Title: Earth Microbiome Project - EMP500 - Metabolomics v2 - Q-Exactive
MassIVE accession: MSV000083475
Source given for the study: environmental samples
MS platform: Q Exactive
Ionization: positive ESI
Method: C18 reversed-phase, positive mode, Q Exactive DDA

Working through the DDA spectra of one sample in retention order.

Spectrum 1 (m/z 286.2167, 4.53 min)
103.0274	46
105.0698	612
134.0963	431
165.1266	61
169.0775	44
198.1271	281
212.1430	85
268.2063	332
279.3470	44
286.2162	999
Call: Likely formula C19H27NO ([M+H]+, ion C19H28NO+). Confidence 0.84.
Chance of each structure for C19H27NO [M+H]+: CC1=CCC2CC1C(c1ccc(N(C)C)cc1)OC2(C)C: 0.42; CC12CCC(C(CNCCc3ccccc3)C1=O)C2(C)C (in silico): 0.04; something else: 0.54

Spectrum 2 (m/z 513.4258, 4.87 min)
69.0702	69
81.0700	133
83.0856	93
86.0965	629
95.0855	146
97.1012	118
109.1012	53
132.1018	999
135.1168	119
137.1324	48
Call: Fragment formulas: 132.1018 C6H14NO2+, 95.0855 C7H11+, 86.0965 C5H12N+, 81.0700 C6H9+. Ion formula C29H57N2O5+; adduct and structure open. Likely class: Carboxylic acids and derivatives. Confidence 0.94.

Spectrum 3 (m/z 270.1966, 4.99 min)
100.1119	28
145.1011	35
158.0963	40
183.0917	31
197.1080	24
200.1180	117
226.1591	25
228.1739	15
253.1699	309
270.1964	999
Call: Likely formula C17H23N3 ([M+H]+, ion C17H24N3+). Confidence 0.90.

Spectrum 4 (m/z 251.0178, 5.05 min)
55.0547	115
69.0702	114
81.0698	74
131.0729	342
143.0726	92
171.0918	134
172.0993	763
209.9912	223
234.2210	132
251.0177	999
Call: Main product ions: 209.9912 C9H9BrN+, 171.0918 C11H11N2+, 81.0698 C6H9+, 69.0702 C5H9+, 55.0547 C4H7+. Tentative composition C11H12BrN2+. Confidence 0.87.

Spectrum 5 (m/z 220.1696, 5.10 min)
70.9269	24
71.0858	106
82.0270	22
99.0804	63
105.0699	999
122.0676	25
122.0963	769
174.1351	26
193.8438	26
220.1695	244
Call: Fragment formulas: 122.0963 C8H12N+, 105.0699 C8H9+, 99.0804 C6H11O+, 71.0858 C5H11+. Likely formula C14H21NO ([M+H]+, ion C14H22NO+). Likely class: Fatty Acyls. Confidence 0.99.
Chance of each structure for C14H21NO [M+H]+: 3-methyl-N-(2-phenylethyl)pentanamide, CCC(C)CC(=O)NCCc1ccccc1: 0.13; Phenylethylamide 219.2, CCCCCC(=O)NCCc1ccccc1: 0.09; something else: 0.78

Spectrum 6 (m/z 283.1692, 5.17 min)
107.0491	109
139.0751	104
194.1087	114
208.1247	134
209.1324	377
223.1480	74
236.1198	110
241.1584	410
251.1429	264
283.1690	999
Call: Peaks explained: 251.1429 C18H19O+, 241.1584 C17H21O+, 209.1324 C16H17+, 107.0491 C7H7O+. Ion formula C19H23O2+; adduct and structure open. Confidence 1.00.

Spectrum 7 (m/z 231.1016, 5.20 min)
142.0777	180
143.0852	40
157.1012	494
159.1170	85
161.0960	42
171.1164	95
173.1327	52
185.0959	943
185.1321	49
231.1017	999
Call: Main product ions: 185.0959 C13H13O+, 159.1170 C12H15+, 157.1012 C12H13+. Likely formula C14H14O3 ([M+H]+, ion C14H15O3+). Confidence 0.74.

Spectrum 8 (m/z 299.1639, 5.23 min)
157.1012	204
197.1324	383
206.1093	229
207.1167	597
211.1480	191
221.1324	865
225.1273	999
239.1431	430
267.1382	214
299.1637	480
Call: Fragment formulas: 239.1431 C17H19O+, 225.1273 C16H17O+, 221.1324 C17H17+, 207.1167 C16H15+. Ion formula C19H23O3+; adduct and structure open. Confidence 1.00.

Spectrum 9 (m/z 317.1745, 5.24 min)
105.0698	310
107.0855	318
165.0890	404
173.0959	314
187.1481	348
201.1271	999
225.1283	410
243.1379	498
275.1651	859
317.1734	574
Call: Ion formula C19H25O4+; adduct and structure open. Confidence 1.00.

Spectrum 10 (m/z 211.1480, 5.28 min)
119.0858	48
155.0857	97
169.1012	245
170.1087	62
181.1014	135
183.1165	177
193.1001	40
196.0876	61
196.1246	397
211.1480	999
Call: Assigned ions: 183.1165 C14H15+, 181.1014 C14H13+, 169.1012 C13H13+, 155.0857 C12H11+, 119.0858 C9H11+. Ion formula C16H19+; adduct and structure open. Confidence 0.99.

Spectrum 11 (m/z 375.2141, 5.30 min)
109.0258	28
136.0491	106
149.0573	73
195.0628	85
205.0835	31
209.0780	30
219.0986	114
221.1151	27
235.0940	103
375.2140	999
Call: Fragment formulas: 235.0940 C11H16NaO4+, 219.0986 C11H16NaO3+. Likely formula C20H32O5 ([M+Na]+, ion C20H32NaO5+). Likely class: Fatty Acyls. Confidence 0.97.

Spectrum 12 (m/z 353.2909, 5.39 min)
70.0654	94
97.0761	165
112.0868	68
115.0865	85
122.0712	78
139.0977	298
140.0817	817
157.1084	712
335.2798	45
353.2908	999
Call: Assigned ions: 157.1084 C6H13N4O+, 140.0817 C6H10N3O+, 139.0977 C6H11N4+. Tentative composition C19H37N4O2+. Confidence 0.81.
